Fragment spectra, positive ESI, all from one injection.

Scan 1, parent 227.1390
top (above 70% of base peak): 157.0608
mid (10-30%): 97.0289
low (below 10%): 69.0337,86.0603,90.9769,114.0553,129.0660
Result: Ion C11H19N2O3+, likely [M+H]+ of C11H18N2O3; structure open. Likely class: Azolidines. Confidence 1.00. Retention time: 0.5 min.
Assigned peaks: 86.0603 C4H8NO+ (C7H11NO2 lost); 97.0289 C5H5O2+ (C6H14N2O lost); 114.0553 C5H8NO2+ (C6H11NO lost); 129.0660 C5H9N2O2+ (C6H10O lost); 157.0608 C6H9N2O3+ (C5H10 lost)
Possible structures for C11H18N2O3 [M+H]+ (probability): pentobarbital, CCCC(C)C1(CC)C(=O)NC(=O)NC1=O (0.30); 5-ethyl-5-pentan-3-yl-1,3-diazinane-2,4,6-trione, CCC(CC)C1(CC)C(=O)NC(=O)NC1=O (0.07); Amobarbital, CCC1(CCC(C)C)C(=O)N=C(O)NC1=O (0.04); 5-ethyl-5-(2-methylbutan-2-yl)-1,3-diazinane-2,4,6-trione, CCC(C)(C)C1(CC)C(=O)NC(=O)NC1=O (0.03); other (0.56)

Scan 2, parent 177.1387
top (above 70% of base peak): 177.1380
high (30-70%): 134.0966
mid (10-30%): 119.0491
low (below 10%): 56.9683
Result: Ion C11H17N2+, likely [M+H]+ of C11H16N2; structure open. Confidence 0.91. Retention time: 0.9 min.
Assigned peaks: 134.0966 C9H12N+ (C2H5N lost); 177.1380 precursor

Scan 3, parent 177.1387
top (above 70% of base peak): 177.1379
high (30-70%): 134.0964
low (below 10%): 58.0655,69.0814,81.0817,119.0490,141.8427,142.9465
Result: The ion is C11H17N2+. Confidence 1.00. Retention time: 1.2 min.
Assigned peaks: 58.0655 C3H8N+ (C8H9N lost); 134.0964 C9H12N+ (C2H5N lost); 177.1379 precursor
Possible structures for C11H16N2 [M+H]+ (probability): 1-methyl-3-phenylpiperazine, CN1CCNC(c2ccccc2)C1 (0.15); 1-(3-Methylphenyl)piperazine, Cc1cccc(N2CCNCC2)c1 (0.10); 1-(4-methylphenyl)piperazine, Cc1ccc(N2CCNCC2)cc1 (0.03); other (0.72)

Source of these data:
Acquired on: Q Exactive
Run type: blank
Method: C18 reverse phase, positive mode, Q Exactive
Dataset: CMI - SEED - Cecum Metabolomics
Keywords: rat, cecum, SEED, CMI
MassIVE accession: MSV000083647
